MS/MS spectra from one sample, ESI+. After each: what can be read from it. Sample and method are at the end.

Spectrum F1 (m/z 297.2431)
280.2357 26
279.2322 100 C18H31O2+ (H2O lost)
149.1328 17 C11H17+
135.1173 23 C10H15+
121.1016 23 C9H13+
109.1015 34 C8H13+
107.0858 21 C8H11+
95.0856 64 C7H11+
93.0700 21 C7H9+
83.0857 25 C6H11+
81.0701 48 C6H9+
69.0703 29 C5H9+
67.0546 26 C5H7+
57.0704 30 C4H9+
ID: Ion formula C18H33O3+; adduct and structure open. Retention 308 s.

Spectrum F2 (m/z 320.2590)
320.2585 100 precursor
304.2271 10 C19H30NO2+ (CH4 lost)
303.2513 3
302.2480 29 C20H32NO+ (H2O lost)
272.2011 2 C18H26NO+ (C2H8O lost)
244.2056 2 C17H26N+ (C3H8O2 lost)
190.0513 2
133.1016 3 C10H13+
126.0222 4
121.1013 3 C9H13+
107.0858 2 C8H11+
95.0854 3 C7H11+
80.9481 3
69.0703 3 C5H9+
ID: Ion formula C20H34NO2+; adduct and structure open. Retention 259 s.

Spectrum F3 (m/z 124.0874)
124.0874 100 precursor
112.0395 1
107.0606 6 C6H7N2+ (NH3 lost)
97.0762 1 C5H9N2+ (HCN lost)
96.0444 2
84.9598 1
84.0557 1 C3H6N3+ (C3H4 lost)
84.0445 4
83.0605 5 C4H7N2+ (C2H3N lost)
81.0145 1
80.0497 1 C5H6N+ (CH4N2 lost)
79.0544 1
ID: Ion formula C6H10N3+; adduct and structure open. Likely class: Diazines. Retention 295 s.

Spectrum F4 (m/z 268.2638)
268.2636 100 precursor
251.2007 45
226.2533 35 C15H32N+ (C2H2O lost)
121.1016 27 C9H13+
111.1171 26 C8H15+
109.1015 39 C8H13+
97.1014 27 C7H13+
95.0857 56 C7H11+
93.0700 25 C7H9+
83.0857 47 C6H11+
81.0701 47 C6H9+
69.0702 57 C5H9+
67.0546 25 C5H7+
57.0704 44 C4H9+
ID: Ion formula C17H34NO+; adduct and structure open. Retention 277 s.

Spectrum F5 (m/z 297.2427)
297.2424 35 precursor
279.2319 94 C18H31O2+ (H2O lost)
261.2214 33 C18H29O+ (2 H2O lost)
135.1172 29 C10H15+
123.1172 25 C9H15+
121.1015 42 C9H13+
109.1014 48 C8H13+
107.0857 30 C8H11+
97.1013 29 C7H13+
95.0856 100 C7H11+
83.0857 30 C6H11+
81.0700 93 C6H9+
69.0702 34 C5H9+
67.0546 47 C5H7+
ID: Ion formula C18H33O3+; adduct and structure open. Retention 287 s.

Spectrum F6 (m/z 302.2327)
268.1992 9
267.1956 85 C16H27O3+ (H2O + NH3 lost)
249.1849 38 C16H25O2+ (2 H2O + NH3 lost)
203.1802 10 C15H23+ (CH9NO4 lost)
180.1025 29
121.1014 17 C9H13+
113.0599 100 C6H9O2+
109.1014 21 C8H13+
109.0653 8 C7H9O+
107.0857 22 C8H11+
95.0857 24 C7H11+
90.9767 9
81.0701 23 C6H9+
67.0547 8 C5H7+
ID: Likely formula C16H28O4 ([M+NH4]+, ion C16H32NO4+). Retention 254 s.

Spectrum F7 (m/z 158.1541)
158.1540 100 precursor
141.0186 6
117.9598 8
114.0552 5
113.9639 4
112.1123 4 C7H14N+ (C2H6O lost)
112.0759 6
102.0915 33 C5H12NO+ (C4H8 lost)
90.9767 9
76.9332 3
72.0811 5 C4H10N+ (C5H10O lost)
72.0447 9 C3H6NO+ (C6H14 lost)
57.0704 10 C4H9+
57.0340 5 C3H5O+
ID: Ion formula C9H20NO+; adduct and structure open. Retention 256 s.

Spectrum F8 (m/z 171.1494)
171.1494 100 precursor
149.9406 8
148.9773 29
147.9694 9
130.9669 16
107.9506 6
106.9632 8
89.0710 76 C3H9N2O+ (C6H10 lost)
88.9527 32
83.0857 18 C6H11+ (C3H8N2O lost)
72.9375 10
72.0447 52 C3H6NO+ (C6H13N lost)
69.0703 9 C5H9+
55.0547 6 C4H7+
ID: Ion formula C9H19N2O+; adduct and structure open. Retention 262 s.
Structure candidates for C9H18N2O [M+H]+, most likely first: 3-Cyclohexyl-1,1-dimethylurea, CN(C)C(=O)NC1CCCCC1, p=0.38 | other, p=0.62

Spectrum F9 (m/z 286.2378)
269.2113 36 C16H29O3+ (NH3 lost)
252.2039 21
251.2007 100 C16H27O2+ (H2O + NH3 lost)
233.1900 12 C16H25O+ (2 H2O + NH3 lost)
215.1795 18 C16H23+ (H9NO3 lost)
135.1172 15 C10H15+
133.1016 14 C10H13+
121.1015 21 C9H13+
109.1015 17 C8H13+
107.0857 10 C8H11+
97.0649 12 C6H9O+
95.0856 26 C7H11+
81.0701 25 C6H9+
69.0702 10 C5H9+
ID: Ion formula C16H32NO3+; adduct and structure open. Retention 302 s.

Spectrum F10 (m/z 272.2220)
255.1957 33 C15H27O3+ (NH3 lost)
254.2483 18
238.1891 16
237.1851 100 C15H25O2+ (H2O + NH3 lost)
219.1740 25 C15H23O+ (2 H2O + NH3 lost)
201.1646 16 C15H21+ (H9NO3 lost)
133.1017 11 C10H13+
121.1017 15 C9H13+
113.0963 27 C7H13O+
109.1014 20 C8H13+
107.0857 16 C8H11+
95.0856 26 C7H11+
85.1014 20 C6H13+
81.0701 19 C6H9+
ID: Ion formula C15H30NO3+; adduct and structure open. Retention 291 s.

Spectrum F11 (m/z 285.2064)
267.1958 100 C16H27O3+ (H2O lost)
249.1853 10 C16H25O2+ (2 H2O lost)
245.0786 73
240.2327 35
233.1545 10 C15H21O2+ (CH8O2 lost)
133.1015 10 C10H13+
121.1015 12 C9H13+
121.0652 10 C8H9O+
109.1017 25 C8H13+
95.0857 42 C7H11+
93.0700 10 C7H9+
81.0701 35 C6H9+
80.9481 24
67.0547 10 C5H7+
ID: Ion formula C16H29O4+; adduct and structure open. Retention 261 s.

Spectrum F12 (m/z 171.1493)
171.1494 100 precursor
149.9406 12
148.9772 37
147.9694 8
130.9668 14
126.0917 6 C7H12NO+ (C2H7N lost)
125.9613 10
107.9505 6
89.0710 74 C3H9N2O+ (C6H10 lost)
88.9527 27
83.0857 14 C6H11+ (C3H8N2O lost)
72.9374 11
72.0447 54 C3H6NO+ (C6H13N lost)
55.0547 7 C4H7+
ID: Ion formula C9H19N2O+; adduct and structure open. Retention 274 s.
Structure candidates for C9H18N2O [M+H]+, most likely first: 3-Cyclohexyl-1,1-dimethylurea, CN(C)C(=O)NC1CCCCC1, p=0.38 | other, p=0.62

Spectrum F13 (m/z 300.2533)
283.2269 41 C17H31O3+ (NH3 lost)
265.2167 88 C17H29O2+ (H2O + NH3 lost)
155.1434 35 C10H19O+
109.1015 43 C8H13+
97.1013 46 C7H13+
97.0651 51 C6H9O+
95.0857 100 C7H11+
93.0700 35 C7H9+
85.1014 49 C6H13+
83.0858 54 C6H11+
81.0701 100 C6H9+
71.0859 61 C5H11+
69.0703 70 C5H9+
57.0704 92 C4H9+
ID: Ion formula C17H34NO3+; adduct and structure open. Retention 322 s.

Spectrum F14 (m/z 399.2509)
300.1654 5
299.1620 35 C12H28O6P+
200.0771 7
199.0737 100 C6H16O5P+
143.0108 17 C2H8O5P+
125.0003 7 C2H6O4P+
101.0963 46 C6H13O+
98.9843 16 H4O4P+
83.0857 36 C6H11+
59.0496 7 C3H7O+
57.0704 73 C4H9+
55.0548 30 C4H7+
ID: [M+H]+ of C18H39O7P: Tri(butoxyethyl)phosphate, CCCCOCCOP(=O)(OCCOCCCC)OCCOCCCC. Likely class: Organic phosphoric acids and derivatives. Retention 317 s.
Structure candidates for C18H39O7P [M+H]+, most likely first: Tri(butoxyethyl)phosphate, CCCCOCCOP(=O)(OCCOCCCC)OCCOCCCC, p=0.97 | other, p=0.03

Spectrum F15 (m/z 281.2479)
240.2689 39
121.1015 33 C9H13+
109.1015 73 C8H13+
99.0442 33 C5H7O2+
97.1014 56 C7H13+
95.0856 100 C7H11+
83.0857 80 C6H11+
81.0701 82 C6H9+
71.0859 43 C5H11+
69.0703 73 C5H9+
67.0546 38 C5H7+
60.0449 40
57.0704 49 C4H9+
55.0548 32 C4H7+
ID: Ion formula C18H33O2+; adduct and structure open. Retention 303 s.
Structure candidates for C18H34O3 [M+H-H2O]+, most likely first: 10-Oxooctadecanoic acid, CCCCCCCCC(=O)CCCCCCCCC(=O)O, p=0.30 | FA 18:1+1O, CCCCCCCCC1OC1CCCCCCCC(=O)O, p=0.03 | other, p=0.67

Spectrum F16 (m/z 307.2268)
307.2261 36 precursor
276.2043 22
275.2009 100 C18H27O2+ (CH4O lost)
257.1903 18 C18H25O+ (CH6O2 lost)
247.2060 14 C17H27O+ (C2H4O2 lost)
131.0860 16 C10H11+
121.1016 11 C9H13+
109.1015 14 C8H13+
95.0857 25 C7H11+
81.0701 21 C6H9+
71.0859 13 C5H11+
69.0451 18
67.0546 12 C5H7+
57.0704 13 C4H9+
ID: Ion formula C19H31O3+; adduct and structure open. Retention 320 s.
Structure candidates for C19H30O3 [M+H]+, most likely first: CCC=CCC1=C(CCCCCCCC(=O)OC)CCC1=O (in silico), p=0.08 | CCCCC=CC1=C(CCCCCCC(=O)OC)C(=O)CC1, p=0.05 | CCCC=CC1=C(CCCCCCCC(=O)OC)C(=O)CC1, p=0.05 | other, p=0.82

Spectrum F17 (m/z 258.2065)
242.1837 8
241.1800 100 C14H25O3+ (NH3 lost)
223.1695 59 C14H23O2+ (H2O + NH3 lost)
195.1748 34 C13H23O+ (CH5NO2 lost)
177.1640 28 C13H21+ (CH7NO3 lost)
135.1170 8 C10H15+
127.1120 41 C8H15O+
121.1015 17 C9H13+
109.1015 24 C8H13+
107.0857 14 C8H11+
95.0856 18 C7H11+
81.0701 8 C6H9+
79.0545 15 C6H7+
57.0704 70 C4H9+
ID: Ion formula C14H28NO3+; adduct and structure open. Retention 296 s.

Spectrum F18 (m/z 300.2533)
266.2200 19
265.2164 100 C17H29O2+ (H2O + NH3 lost)
135.1172 12 C10H15+
133.1016 12 C10H13+
123.1171 16 C9H15+
121.1015 17 C9H13+
113.0600 12 C6H9O2+
109.1014 29 C8H13+
97.1013 13 C7H13+
95.0856 52 C7H11+
83.0857 18 C6H11+
81.0700 36 C6H9+
69.0703 17 C5H9+
67.0546 19 C5H7+
ID: Likely formula C17H30O3 ([M+NH4]+, ion C17H34NO3+). Retention 299 s.

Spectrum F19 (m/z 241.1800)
223.1696 100 C14H23O2+ (H2O lost)
177.9801 31
165.1275 71 C11H17O+ (C3H8O2 lost)
159.9691 41
109.1014 34 C8H13+
109.0650 74 C7H9O+
107.0855 30 C8H11+
99.0806 54 C6H11O+
95.0856 48 C7H11+
93.0701 29 C7H9+
81.0700 34 C6H9+
71.0858 48 C5H11+
69.0702 35 C5H9+
57.0703 45 C4H9+
ID: Likely formula C14H24O3 ([M+H]+, ion C14H25O3+). Retention 257 s.

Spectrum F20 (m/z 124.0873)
124.0874 100 precursor
107.0606 5 C6H7N2+ (NH3 lost)
96.0445 1
84.0558 1 C3H6N3+ (C3H4 lost)
84.0446 3
83.0606 5 C4H7N2+ (C2H3N lost)
69.0704 1 C5H9+ (CHN3 lost)
ID: Ion formula C6H10N3+; adduct and structure open. Likely class: Diazines. Retention 316 s.

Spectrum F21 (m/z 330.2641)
296.2305 22
295.2271 100 C18H31O3+ (H2O + NH3 lost)
277.2165 51 C18H29O2+ (2 H2O + NH3 lost)
249.2217 32 C17H29O+ (CH7NO3 lost)
141.1280 26 C9H17O+
109.1015 27 C8H13+
95.0857 56 C7H11+
93.0701 22 C7H9+
83.0858 23 C6H11+
81.0701 52 C6H9+
71.0859 19 C5H11+
69.0702 20 C5H9+
67.0546 25 C5H7+
57.0704 29 C4H9+
ID: Likely formula C18H32O4 ([M+NH4]+, ion C18H36NO4+). Retention 307 s.

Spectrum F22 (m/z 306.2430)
306.2430 100 precursor
289.1805 1
288.2330 1 C19H30NO+ (H2O lost)
275.2192 1
274.2169 12 C18H28NO+ (CH4O lost)
247.1703 1 C16H23O2+ (C3H9N lost)
237.1012 1
224.1250 1
220.9063 3
219.0908 1
163.0762 1 C10H11O2+
95.0857 1 C7H11+
90.9767 2
81.0700 3 C6H9+
ID: Ion formula C19H32NO2+; adduct and structure open. Retention 240 s.

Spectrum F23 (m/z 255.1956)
237.1853 94 C15H25O2+ (H2O lost)
219.1747 33 C15H23O+ (2 H2O lost)
161.1327 29 C12H17+ (C3H10O3 lost)
135.1021 55 C6H15O3+
123.0807 34 C8H11O+
121.1016 42 C9H13+
109.1014 54 C8H13+
107.0858 29 C8H11+
105.0700 100 C8H9+
95.0855 62 C7H11+
81.0700 91 C6H9+
69.0702 55 C5H9+
67.0546 32 C5H7+
57.0704 34 C4H9+
ID: Ion formula C15H27O3+; adduct and structure open. Retention 269 s.

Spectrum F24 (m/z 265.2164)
265.2162 7 precursor
207.1749 17 C14H23O+ (C3H6O lost)
109.1015 7 C8H13+
107.0857 4 C8H11+
99.0442 5 C5H7O2+
96.0527 4
95.0856 11 C7H11+
95.0493 100 C6H7O+
93.0700 5 C7H9+
81.0701 9 C6H9+
71.0859 5 C5H11+
69.0702 6 C5H9+
67.0546 5 C5H7+
57.0704 6 C4H9+
ID: Ion formula C17H29O2+; adduct and structure open. Retention 318 s.

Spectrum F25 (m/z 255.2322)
255.2323 32 precursor
219.2110 30 C16H27+ (2 H2O lost)
135.1175 28 C10H15+
123.1172 30 C9H15+
109.1015 42 C8H13+
97.1014 32 C7H13+
95.0857 67 C7H11+
85.1014 27 C6H13+
83.0858 43 C6H11+
81.0701 100 C6H9+
71.0859 57 C5H11+
69.0703 42 C5H9+
67.0546 44 C5H7+
57.0704 60 C4H9+
ID: Ion formula C16H31O2+; adduct and structure open. Likely class: Fatty Acyls. Retention 325 s.

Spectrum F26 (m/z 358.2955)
305.2477 85 C20H33O2+ (2 H2O + NH3 lost)
295.2271 70 C18H31O3+ (C2H9NO lost)
291.1969 62
135.1172 62 C10H15+
121.1015 59 C9H13+
109.1015 60 C8H13+
107.0858 45 C8H11+
99.0442 62 C5H7O2+
97.1014 47 C7H13+
95.0857 100 C7H11+
95.0493 49 C6H7O+
83.0858 49 C6H11+
81.0701 96 C6H9+
69.0702 52 C5H9+
ID: Tentative composition C20H40NO4+. Retention 303 s.

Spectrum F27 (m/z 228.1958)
193.1593 25 C13H21O+ (H2O + NH3 lost)
175.1485 68 C13H19+ (2 H2O + NH3 lost)
163.9650 60
134.9626 25
133.1017 28 C10H13+ (C3H13NO2 lost)
119.0858 21 C9H11+
116.9519 32
109.1014 67 C8H13+
97.1012 29 C7H13+
95.0856 100 C7H11+
83.0857 44 C6H11+
81.0700 47 C6H9+
67.0546 38 C5H7+
55.0547 23 C4H7+
ID: Ion formula C13H26NO2+; adduct and structure open. Retention 237 s.

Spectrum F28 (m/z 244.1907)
228.1674 9
227.1644 51 C13H23O3+ (NH3 lost)
210.1575 13
209.1541 100 C13H21O2+ (H2O + NH3 lost)
191.1435 27 C13H19O+ (2 H2O + NH3 lost)
173.1329 46 C13H17+ (H9NO3 lost)
163.1483 14 C12H19+ (CH7NO3 lost)
149.1328 11 C11H17+ (C2H9NO3 lost)
133.1017 38 C10H13+
125.0964 11 C8H13O+
111.0806 10 C7H11O+
107.0856 9 C8H11+
95.0856 11 C7H11+
81.0700 12 C6H9+
ID: Ion formula C13H26NO3+; adduct and structure open. Retention 239 s.

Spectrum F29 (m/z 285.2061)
267.1959 100 C16H27O3+ (H2O lost)
251.2005 33
249.1851 71 C16H25O2+ (2 H2O lost)
203.1792 30 C15H23+ (CH6O4 lost)
151.1120 42 C10H15O+
147.1174 25 C11H15+
133.1016 26 C10H13+
109.1015 25 C8H13+
99.0804 31 C6H11O+
95.0856 50 C7H11+
93.0700 33 C7H9+
81.0700 39 C6H9+
71.0859 30 C5H11+
67.0546 26 C5H7+
ID: Likely formula C16H28O4 ([M+H]+, ion C16H29O4+). Retention 278 s.

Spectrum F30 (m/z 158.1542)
158.1541 100 precursor
103.0949 2
102.0915 38 C5H12NO+ (C4H8 lost)
57.0704 9 C4H9+
ID: Likely formula C9H19NO ([M+H]+, ion C9H20NO+). Retention 235 s.

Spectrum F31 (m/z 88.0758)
88.0758 100 precursor
72.0811 8
71.0688 4
71.0494 11 C4H7O+ (NH3 lost)
70.0655 88 C4H8N+ (H2O lost)
61.0288 8
60.0449 4 C2H6NO+ (C2H4 lost)
53.0391 4 C4H5+ (H2O + NH3 lost)
ID: Likely formula C4H9NO ([M+H]+, ion C4H10NO+). Retention 245 s.
Structure candidates for C4H9NO [M+H]+, most likely first: Isobutyramide, CC(C)C(N)=O, p=0.38 | 3-aminobutan-2-one, CC(=O)C(C)N, p=0.05 | other, p=0.57

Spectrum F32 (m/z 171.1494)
171.1496 100 precursor
148.9774 43
130.9670 14
130.0869 11
130.0505 10
126.0919 7 C7H12NO+ (C2H7N lost)
109.1016 7 C8H13+ (CH6N2O lost)
106.9634 7
89.9400 7
89.0711 80 C3H9N2O+ (C6H10 lost)
88.9527 27
84.0446 7 C4H6NO+ (C5H13N lost)
83.0857 15 C6H11+ (C3H8N2O lost)
72.0447 61 C3H6NO+ (C6H13N lost)
ID: Ion formula C9H19N2O+; adduct and structure open. Retention 230 s.
Structure candidates for C9H18N2O [M+H]+, most likely first: 3-Cyclohexyl-1,1-dimethylurea, CN(C)C(=O)NC1CCCCC1, p=0.38 | other, p=0.62

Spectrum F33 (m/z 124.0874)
124.0874 100 precursor
107.0606 5 C6H7N2+ (NH3 lost)
96.0446 1
84.0558 2 C3H6N3+ (C3H4 lost)
84.0445 4
83.0606 5 C4H7N2+ (C2H3N lost)
ID: Ion formula C6H10N3+; adduct and structure open. Likely class: Diazines. Retention 306 s.

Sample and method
Species: Mus musculus
Instrument: Q Exactive
Time: 10 weeks
Material: blood plasma
Study: 2018 Mouse intermittent hypoxia (IH) - Blood plasma
MassIVE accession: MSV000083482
